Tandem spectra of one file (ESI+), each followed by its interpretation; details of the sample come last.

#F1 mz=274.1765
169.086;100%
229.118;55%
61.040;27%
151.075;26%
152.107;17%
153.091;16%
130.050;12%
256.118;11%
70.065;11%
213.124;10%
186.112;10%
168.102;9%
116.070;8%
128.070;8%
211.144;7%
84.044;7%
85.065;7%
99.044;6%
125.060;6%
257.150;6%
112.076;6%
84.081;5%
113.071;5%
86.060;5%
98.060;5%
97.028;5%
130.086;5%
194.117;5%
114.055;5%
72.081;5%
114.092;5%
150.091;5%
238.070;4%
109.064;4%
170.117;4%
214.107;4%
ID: Ion C12H24N3O4+; neutral C12H23N3O4, RDBE 3; structure open. Eluted at 26 s.
Peak assignments: 70.065 = C4H8N+ | 72.081 = C4H10N+ | 84.044 = C4H6NO+ (loss of C8H18N2O3) | 84.081 = C5H10N+ (loss of C7H14N2O4) | 85.065 = C5H9O+ (loss of C7H15N3O3) | 86.060 = C4H8NO+ (loss of C8H16N2O3) | 97.028 = C5H5O2+ (loss of C7H19N3O2) | 98.060 = C5H8NO+ (loss of C7H16N2O3) | 99.044 = C5H7O2+ (loss of C7H17N3O2) | 109.064 = C7H9O+ (loss of C5H15N3O3) | 112.076 = C6H10NO+ (loss of C6H14N2O3) | 113.071 = C5H9N2O+ (loss of C7H15NO3) | 114.055 = C5H8NO2+ (loss of C7H16N2O2) | 114.092 = C6H12NO+ (loss of C6H12N2O3) | 116.070 = C5H10NO2+ (loss of C7H14N2O2) | 125.060 = C7H9O2+ (loss of C5H15N3O2) | 128.070 = C6H10NO2+ (loss of C6H14N2O2) | 130.050 = C5H8NO3+ (loss of C7H16N2O) | 130.086 = C6H12NO2+ (loss of C6H12N2O2) | 150.091 = C9H12NO+ (loss of C3H12N2O3) | 151.075 = C9H11O2+ (loss of C3H13N3O2) | 152.107 = C9H14NO+ (loss of C3H10N2O3) | 153.091 = C9H13O2+ (loss of C3H11N3O2) | 168.102 = C9H14NO2+ (loss of C3H10N2O2) | 169.086 = C9H13O3+ (loss of C3H11N3O) | 170.117 = C9H16NO2+ (loss of C3H8N2O2) | 186.112 = C9H16NO3+ (loss of C3H8N2O) | 194.117 = C11H16NO2+ (loss of CH8N2O2) | 211.144 = C11H19N2O2+ (loss of CH5NO2) | 213.124 = C10H17N2O3+ (loss of C2H7NO) | 214.107 = C10H16NO4+ (loss of C2H8N2) | 229.118 = C10H17N2O4+ (loss of C2H7N) | 257.150 = C12H21N2O4+ (loss of NH3)

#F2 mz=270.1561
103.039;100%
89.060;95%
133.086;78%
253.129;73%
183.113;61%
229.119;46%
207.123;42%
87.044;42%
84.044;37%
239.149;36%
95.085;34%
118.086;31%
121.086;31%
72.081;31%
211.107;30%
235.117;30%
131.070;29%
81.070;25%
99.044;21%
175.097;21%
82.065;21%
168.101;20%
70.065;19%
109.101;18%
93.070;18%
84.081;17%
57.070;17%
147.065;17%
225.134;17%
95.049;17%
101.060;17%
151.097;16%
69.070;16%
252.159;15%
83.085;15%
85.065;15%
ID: Tentative composition C11H20N5O3+. Eluted at 32 s.
Peak assignments: 57.070 = C4H9+ | 69.070 = C5H9+ | 70.065 = C4H8N+ | 72.081 = C4H10N+ (loss of C7H10N4O3) | 81.070 = C6H9+ (loss of C5H11N5O3) | 82.065 = C5H8N+ (loss of C6H12N4O3) | 83.085 = C6H11+ (loss of C5H9N5O3) | 84.044 = C4H6NO+ (loss of C7H14N4O2) | 84.081 = C5H10N+ (loss of C6H10N4O3) | 85.065 = C5H9O+ (loss of C6H11N5O2) | 87.044 = C4H7O2+ (loss of C7H13N5O) | 93.070 = C7H9+ (loss of C4H11N5O3) | 95.049 = C6H7O+ (loss of C5H13N5O2) | 95.085 = C7H11+ (loss of C4H9N5O3) | 99.044 = C5H7O2+ (loss of C6H13N5O) | 101.060 = C5H9O2+ (loss of C6H11N5O) | 103.039 = C4H7O3+ (loss of C7H13N5) | 109.101 = C8H13+ (loss of C3H7N5O3) | 118.086 = C5H12NO2+ (loss of C6H8N4O) | 121.086 = C5H13O3+ (loss of C6H7N5) | 131.070 = C6H11O3+ (loss of C5H9N5) | 168.101 = C9H14NO2+ (loss of C2H6N4O) | 175.097 = C9H11N4+ (loss of C2H9NO3) | 183.113 = C9H15N2O2+ (loss of C2H5N3O) | 207.123 = C10H15N4O+ (loss of CH5NO2) | 211.107 = C10H15N2O3+ (loss of CH5N3) | 225.134 = C10H17N4O2+ (loss of CH3NO) | 253.129 = C11H17N4O3+ (loss of NH3)

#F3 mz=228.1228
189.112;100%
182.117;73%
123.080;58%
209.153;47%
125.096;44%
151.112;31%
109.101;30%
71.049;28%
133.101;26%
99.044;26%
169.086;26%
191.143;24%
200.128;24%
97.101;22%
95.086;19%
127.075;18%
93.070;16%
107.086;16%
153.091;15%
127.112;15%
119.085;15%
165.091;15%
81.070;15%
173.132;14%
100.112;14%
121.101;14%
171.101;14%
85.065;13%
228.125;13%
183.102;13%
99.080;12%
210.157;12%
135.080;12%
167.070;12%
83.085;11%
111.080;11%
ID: The ion is C11H18NO4+. Eluted at 172 s.
Peak assignments: 71.049 = C4H7O+ (loss of C7H11NO3) | 81.070 = C6H9+ (loss of C5H9NO4) | 83.085 = C6H11+ (loss of C5H7NO4) | 85.065 = C5H9O+ (loss of C6H9NO3) | 93.070 = C7H9+ (loss of C4H9NO4) | 95.086 = C7H11+ (loss of C4H7NO4) | 97.101 = C7H13+ (loss of C4H5NO4) | 99.044 = C5H7O2+ (loss of C6H11NO2) | 99.080 = C6H11O+ (loss of C5H7NO3) | 100.112 = C6H14N+ (loss of C5H4O4) | 107.086 = C8H11+ (loss of C3H7NO4) | 109.101 = C8H13+ (loss of C3H5NO4) | 111.080 = C7H11O+ (loss of C4H7NO3) | 119.085 = C9H11+ (loss of C2H7NO4) | 121.101 = C9H13+ (loss of C2H5NO4) | 123.080 = C8H11O+ (loss of C3H7NO3) | 125.096 = C8H13O+ (loss of C3H5NO3) | 127.075 = C7H11O2+ (loss of C4H7NO2) | 127.112 = C8H15O+ (loss of C3H3NO3) | 133.101 = C10H13+ (loss of CH5NO4) | 135.080 = C9H11O+ (loss of C2H7NO3) | 151.112 = C10H15O+ (loss of CH3NO3) | 153.091 = C9H13O2+ (loss of C2H5NO2) | 165.091 = C10H13O2+ (loss of CH5NO2) | 167.070 = C9H11O3+ (loss of C2H7NO) | 169.086 = C9H13O3+ (loss of C2H5NO) | 171.101 = C9H15O3+ (loss of C2H3NO) | 182.117 = C10H16NO2+ (loss of CH2O2) | 183.102 = C10H15O3+ (loss of CH3NO) | 189.112 = C9H17O4+ (loss of C2HN) | 200.128 = C10H18NO3+ (loss of CO) | 228.125 = C11H18NO4+ (precursor)

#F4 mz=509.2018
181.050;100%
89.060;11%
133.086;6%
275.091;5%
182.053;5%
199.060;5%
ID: Ion C25H33O11+, likely [M+H]+ of C25H32O11; structure open. Eluted at 221 s.
Candidates for C25H32O11 [M+H]+, with the chance of each: 0.12 COc1cc(C(=O)OCC2OC(Oc3cc(C)c(O)cc3C(C)C)C(O)C(O)C2O)cc(OC)c1O (in silico) | 0.88 none of these
Peak assignments: 89.060 = C4H9O2+ | 133.086 = C6H13O3+ | 181.050 = C9H9O4+ | 199.060 = C9H11O5+ | 275.091 = C15H15O5+

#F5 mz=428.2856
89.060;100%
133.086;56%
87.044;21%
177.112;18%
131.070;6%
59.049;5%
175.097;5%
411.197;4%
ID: Ion C19H42NO9+, likely [M+NH4]+ of C19H38O9; structure open. Eluted at 236 s.
Peak assignments: 59.049 = C3H7O+ | 87.044 = C4H7O2+ | 89.060 = C4H9O2+ | 131.070 = C6H11O3+ | 133.086 = C6H13O3+ | 175.097 = C8H15O4+ | 177.112 = C8H17O4+

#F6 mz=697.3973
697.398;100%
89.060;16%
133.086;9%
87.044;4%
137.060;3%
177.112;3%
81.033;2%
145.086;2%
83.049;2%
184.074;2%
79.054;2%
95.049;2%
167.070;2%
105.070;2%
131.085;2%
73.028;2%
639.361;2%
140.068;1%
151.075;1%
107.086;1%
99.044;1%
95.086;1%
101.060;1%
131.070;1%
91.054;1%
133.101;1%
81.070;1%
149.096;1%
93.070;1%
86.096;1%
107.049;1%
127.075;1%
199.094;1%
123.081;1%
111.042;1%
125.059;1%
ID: Ion C31H62NaO15+, likely [M+Na]+ of C31H62O15; structure open. This ion alone may not settle the call. Eluted at 260 s.
Peak assignments: 73.028 = C3H5O2+ | 79.054 = C6H7+ | 81.033 = C5H5O+ | 81.070 = C6H9+ | 83.049 = C5H7O+ | 87.044 = C4H7O2+ | 89.060 = C4H9O2+ | 91.054 = C7H7+ | 93.070 = C7H9+ | 95.049 = C6H7O+ | 95.086 = C7H11+ | 99.044 = C5H7O2+ | 101.060 = C5H9O2+ | 105.070 = C8H9+ | 107.049 = C7H7O+ | 107.086 = C8H11+ | 111.042 = C4H8NaO2+ | 123.081 = C8H11O+ | 125.059 = C7H9O2+ | 127.075 = C7H11O2+ | 131.070 = C6H11O3+ | 131.085 = C10H11+ | 133.086 = C6H13O3+ | 133.101 = C10H13+ | 137.060 = C8H9O2+ | 145.086 = C7H13O3+ | 149.096 = C10H13O+ | 151.075 = C9H11O2+ | 167.070 = C9H11O3+ | 177.112 = C8H17O4+ | 184.074 = C9H12O4+• | 199.094 = C8H16NaO4+ | 697.398 = C31H62NaO15+ (precursor)

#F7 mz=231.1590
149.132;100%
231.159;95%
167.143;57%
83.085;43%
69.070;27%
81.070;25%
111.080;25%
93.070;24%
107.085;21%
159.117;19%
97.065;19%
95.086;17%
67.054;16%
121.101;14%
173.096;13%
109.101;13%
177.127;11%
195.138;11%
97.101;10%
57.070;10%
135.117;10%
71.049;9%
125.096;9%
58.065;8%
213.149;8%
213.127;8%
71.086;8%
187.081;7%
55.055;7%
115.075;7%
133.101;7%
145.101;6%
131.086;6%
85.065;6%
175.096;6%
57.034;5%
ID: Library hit: Dodecanedioic acid; C12H22O4; [M+H]+; O=C(O)CCCCCCCCCCC(=O)O. Shorthand FA 12:1;O2. Branching and double-bond position are not determined by this spectrum. Eluted at 285 s.
Peak assignments: 55.055 = C4H7+ (loss of C8H16O4) | 57.034 = C3H5O+ (loss of C9H18O3) | 57.070 = C4H9+ (loss of C8H14O4) | 67.054 = C5H7+ (loss of C7H16O4) | 69.070 = C5H9+ (loss of C7H14O4) | 71.049 = C4H7O+ (loss of C8H16O3) | 71.086 = C5H11+ (loss of C7H12O4) | 81.070 = C6H9+ (loss of C6H14O4) | 83.085 = C6H11+ (loss of C6H12O4) | 85.065 = C5H9O+ (loss of C7H14O3) | 93.070 = C7H9+ (loss of C5H14O4) | 95.086 = C7H11+ (loss of C5H12O4) | 97.065 = C6H9O+ (loss of C6H14O3) | 97.101 = C7H13+ (loss of C5H10O4) | 107.085 = C8H11+ (loss of C4H12O4) | 109.101 = C8H13+ (loss of C4H10O4) | 111.080 = C7H11O+ (loss of C5H12O3) | 115.075 = C6H11O2+ (loss of C6H12O2) | 121.101 = C9H13+ (loss of C3H10O4) | 125.096 = C8H13O+ (loss of C4H10O3) | 131.086 = C10H11+ (loss of C2H12O4) | 133.101 = C10H13+ (loss of C2H10O4) | 135.117 = C10H15+ (loss of C2H8O4) | 149.132 = C11H17+ (loss of CH6O4) | 159.117 = C12H15+ (loss of H8O4) | 167.143 = C11H19O+ (loss of CH2O2 + H2O) | 177.127 = C12H17O+ (loss of 3 H2O) | 195.138 = C12H19O2+ (loss of 2 H2O) | 213.149 = C12H21O3+ (loss of H2O) | 231.159 = C12H23O4+ (precursor)

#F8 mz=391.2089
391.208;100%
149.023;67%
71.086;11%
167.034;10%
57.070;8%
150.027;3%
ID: Ion C20H32NaO6+, likely [M+Na]+ of C20H32O6; structure open. Eluted at 312 s.
Peak assignments: 57.070 = C4H9+ | 71.086 = C5H11+ | 149.023 = C8H5O3+ | 167.034 = C8H7O4+ | 391.208 = C20H32NaO6+ (precursor)

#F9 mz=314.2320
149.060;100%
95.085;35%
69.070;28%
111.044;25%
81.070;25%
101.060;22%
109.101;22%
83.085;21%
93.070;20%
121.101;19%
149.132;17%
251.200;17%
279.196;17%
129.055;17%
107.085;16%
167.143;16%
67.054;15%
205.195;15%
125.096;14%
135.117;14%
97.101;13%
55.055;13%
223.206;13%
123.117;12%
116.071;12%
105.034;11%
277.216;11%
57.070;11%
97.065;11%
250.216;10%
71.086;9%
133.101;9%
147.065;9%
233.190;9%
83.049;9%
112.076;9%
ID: Tentative composition C17H32NO4+. Eluted at 327 s.
Peak assignments: 55.055 = C4H7+ | 57.070 = C4H9+ | 67.054 = C5H7+ | 69.070 = C5H9+ | 71.086 = C5H11+ | 81.070 = C6H9+ | 83.049 = C5H7O+ | 83.085 = C6H11+ | 93.070 = C7H9+ | 95.085 = C7H11+ | 97.065 = C6H9O+ | 97.101 = C7H13+ | 101.060 = C5H9O2+ | 105.034 = C7H5O+ | 107.085 = C8H11+ | 109.101 = C8H13+ | 111.044 = C6H7O2+ | 112.076 = C6H10NO+ | 116.071 = C5H10NO2+ (loss of C12H22O2) | 121.101 = C9H13+ (loss of C8H19NO4) | 123.117 = C9H15+ (loss of C8H17NO4) | 125.096 = C8H13O+ (loss of C9H19NO3) | 129.055 = C6H9O3+ (loss of C11H23NO) | 133.101 = C10H13+ (loss of C7H19NO4) | 135.117 = C10H15+ (loss of C7H17NO4) | 147.065 = C6H11O4+ (loss of C11H21N) | 149.060 = C9H9O2+ (loss of C8H23NO2) | 149.132 = C11H17+ (loss of C6H15NO4) | 167.143 = C11H19O+ (loss of C6H13NO3) | 205.195 = C15H25+ (loss of C2H7NO4) | 223.206 = C15H27O+ (loss of C2H5NO3) | 233.190 = C16H25O+ (loss of CH7NO3) | 250.216 = C16H28NO+ (loss of CH2O2 + H2O) | 251.200 = C16H27O2+ (loss of CH5NO2) | 279.196 = C17H27O3+ (loss of H2O + NH3)

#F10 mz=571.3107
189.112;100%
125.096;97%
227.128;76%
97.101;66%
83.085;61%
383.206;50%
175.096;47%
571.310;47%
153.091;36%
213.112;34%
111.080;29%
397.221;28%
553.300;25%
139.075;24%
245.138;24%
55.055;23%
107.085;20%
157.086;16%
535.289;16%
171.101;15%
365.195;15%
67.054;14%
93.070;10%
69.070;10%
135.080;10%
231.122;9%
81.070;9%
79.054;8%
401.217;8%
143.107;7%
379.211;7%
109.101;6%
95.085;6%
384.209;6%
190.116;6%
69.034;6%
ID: Tentative composition C29H47O11+. Eluted at 336 s.
Peak assignments: 55.055 = C4H7+ | 67.054 = C5H7+ | 69.034 = C4H5O+ | 69.070 = C5H9+ | 79.054 = C6H7+ | 81.070 = C6H9+ | 83.085 = C6H11+ | 93.070 = C7H9+ | 95.085 = C7H11+ | 97.101 = C7H13+ | 107.085 = C8H11+ | 109.101 = C8H13+ | 111.080 = C7H11O+ | 125.096 = C8H13O+ | 135.080 = C9H11O+ | 139.075 = C8H11O2+ | 143.107 = C8H15O2+ | 153.091 = C9H13O2+ | 157.086 = C8H13O3+ | 171.101 = C9H15O3+ | 175.096 = C8H15O4+ | 189.112 = C9H17O4+ | 213.112 = C11H17O4+ | 227.128 = C12H19O4+ | 231.122 = C11H19O5+ | 245.138 = C12H21O5+ | 365.195 = C20H29O6+ | 379.211 = C21H31O6+ (loss of C8H16O5) | 383.206 = C20H31O7+ (loss of C9H16O4) | 397.221 = C21H33O7+ (loss of C8H14O4) | 401.217 = C20H33O8+ (loss of C9H14O3) | 535.289 = C29H43O9+ (loss of 2 H2O) | 553.300 = C29H45O10+ (loss of H2O) | 571.310 = C29H47O11+ (precursor)

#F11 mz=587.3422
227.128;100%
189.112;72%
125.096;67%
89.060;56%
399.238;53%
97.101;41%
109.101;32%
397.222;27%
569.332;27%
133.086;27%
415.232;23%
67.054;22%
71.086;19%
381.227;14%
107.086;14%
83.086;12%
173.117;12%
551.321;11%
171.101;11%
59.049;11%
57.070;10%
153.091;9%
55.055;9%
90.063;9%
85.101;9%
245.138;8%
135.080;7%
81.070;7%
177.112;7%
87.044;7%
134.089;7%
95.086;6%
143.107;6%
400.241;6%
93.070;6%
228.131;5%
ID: Tentative composition C30H51O11+. This ion alone may not settle the call. Eluted at 370 s.
Peak assignments: 55.055 = C4H7+ | 57.070 = C4H9+ | 59.049 = C3H7O+ | 67.054 = C5H7+ | 71.086 = C5H11+ | 81.070 = C6H9+ | 83.086 = C6H11+ | 85.101 = C6H13+ | 87.044 = C4H7O2+ | 89.060 = C4H9O2+ | 93.070 = C7H9+ | 95.086 = C7H11+ | 97.101 = C7H13+ | 107.086 = C8H11+ | 109.101 = C8H13+ | 125.096 = C8H13O+ | 133.086 = C6H13O3+ | 135.080 = C9H11O+ | 143.107 = C8H15O2+ | 153.091 = C9H13O2+ | 171.101 = C9H15O3+ | 173.117 = C9H17O3+ | 177.112 = C8H17O4+ | 189.112 = C9H17O4+ | 227.128 = C12H19O4+ | 245.138 = C12H21O5+ | 381.227 = C21H33O6+ | 397.222 = C21H33O7+ (loss of C9H18O4) | 399.238 = C21H35O7+ (loss of C9H16O4) | 415.232 = C21H35O8+ (loss of C9H16O3) | 551.321 = C30H47O9+ (loss of 2 H2O) | 569.332 = C30H49O10+ (loss of H2O)

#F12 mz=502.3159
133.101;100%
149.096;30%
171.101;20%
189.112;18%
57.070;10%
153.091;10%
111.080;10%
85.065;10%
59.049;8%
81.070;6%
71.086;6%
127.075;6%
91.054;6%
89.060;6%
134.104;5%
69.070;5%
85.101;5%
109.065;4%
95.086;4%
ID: The ion is C29H44NO6+. Eluted at 458 s.
Peak assignments: 57.070 = C4H9+ | 59.049 = C3H7O+ | 69.070 = C5H9+ | 71.086 = C5H11+ | 81.070 = C6H9+ | 85.065 = C5H9O+ | 85.101 = C6H13+ | 91.054 = C7H7+ | 95.086 = C7H11+ | 109.065 = C7H9O+ | 111.080 = C7H11O+ | 127.075 = C7H11O2+ | 133.101 = C10H13+ | 149.096 = C10H13O+ | 153.091 = C9H13O2+ | 171.101 = C9H15O3+ | 189.112 = C9H17O4+

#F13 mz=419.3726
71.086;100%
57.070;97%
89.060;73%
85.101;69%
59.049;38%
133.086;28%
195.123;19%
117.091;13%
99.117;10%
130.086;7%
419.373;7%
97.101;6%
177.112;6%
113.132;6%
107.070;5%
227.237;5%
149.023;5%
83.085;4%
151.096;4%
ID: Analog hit: 3,6,9,12-Tetraoxatetracosan-1-ol | CCCCCCCCCCCCOCCOCCOCCOCCO | [M+H]+ | delta +56.0626 | +C4H8. Formula C24H50O5, [M+H]+. Reads as C4H8 more (longer chain). The formula is firmer than the structure. Eluted at 529 s.
Peak assignments: 57.070 = C4H9+ | 71.086 = C5H11+ | 83.085 = C6H11+ | 85.101 = C6H13+ | 97.101 = C7H13+ | 99.117 = C7H15+ | 107.070 = C4H11O3+ | 113.132 = C8H17+ | 117.091 = C6H13O2+ | 151.096 = C6H15O4+ | 195.123 = C8H19O5+ | 419.373 = C24H51O5+ (precursor)

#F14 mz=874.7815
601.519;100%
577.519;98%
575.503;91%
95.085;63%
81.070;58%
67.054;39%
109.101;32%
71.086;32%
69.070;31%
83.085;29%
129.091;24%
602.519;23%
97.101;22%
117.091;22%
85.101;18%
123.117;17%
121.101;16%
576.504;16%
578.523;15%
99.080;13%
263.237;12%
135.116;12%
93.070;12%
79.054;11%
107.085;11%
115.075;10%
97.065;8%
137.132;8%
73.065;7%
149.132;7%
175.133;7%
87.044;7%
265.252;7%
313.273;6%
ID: Level 3: TG 52:3 | C55H100O6 | [M+NH4]+. Only the total of carbons and double bonds is known. Eluted at 662 s.
Peak assignments: 67.054 = C5H7+ | 69.070 = C5H9+ | 71.086 = C5H11+ | 73.065 = C4H9O+ | 79.054 = C6H7+ | 81.070 = C6H9+ | 83.085 = C6H11+ | 85.101 = C6H13+ | 87.044 = C4H7O2+ | 93.070 = C7H9+ | 95.085 = C7H11+ | 97.065 = C6H9O+ | 97.101 = C7H13+ | 99.080 = C6H11O+ | 107.085 = C8H11+ | 109.101 = C8H13+ | 115.075 = C6H11O2+ | 117.091 = C6H13O2+ | 121.101 = C9H13+ | 123.117 = C9H15+ | 129.091 = C7H13O2+ | 135.116 = C10H15+ | 137.132 = C10H17+ | 149.132 = C11H17+ | 175.133 = C9H19O3+ | 263.237 = C18H31O+ | 265.252 = C18H33O+ | 313.273 = C19H37O3+ | 575.503 = C37H67O4+ | 577.519 = C37H69O4+ | 601.519 = C39H69O4+

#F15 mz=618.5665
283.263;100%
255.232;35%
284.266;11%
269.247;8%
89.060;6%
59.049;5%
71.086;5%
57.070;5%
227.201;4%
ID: Ion C36H76NO6+, likely [M+NH4]+ of C36H72O6; structure open. Eluted at 714 s.
Candidates for C36H72O6 [M+NH4]+, with the chance of each: 0.26 2-[2-[2-(2-dodecoxyethoxy)ethoxy]ethoxy]ethyl hexadecanoate, CCCCCCCCCCCCCCCC(=O)OCCOCCOCCOCCOCCCCCCCCCCCC | 0.09 CCCCCCCCCCCCCCCCCCCCCCCCCCCC(=O)OCCOCCOCCOCCO (in silico) | 0.65 none of these
Peak assignments: 57.070 = C4H9+ | 59.049 = C3H7O+ | 71.086 = C5H11+ | 227.201 = C14H27O2+ | 255.232 = C16H31O2+ | 269.247 = C17H33O2+ | 283.263 = C18H35O2+

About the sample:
Acquired on: Q Exactive
Run type: pooled QC
Method: C18 positive ESI Q Exactive Plus
Project: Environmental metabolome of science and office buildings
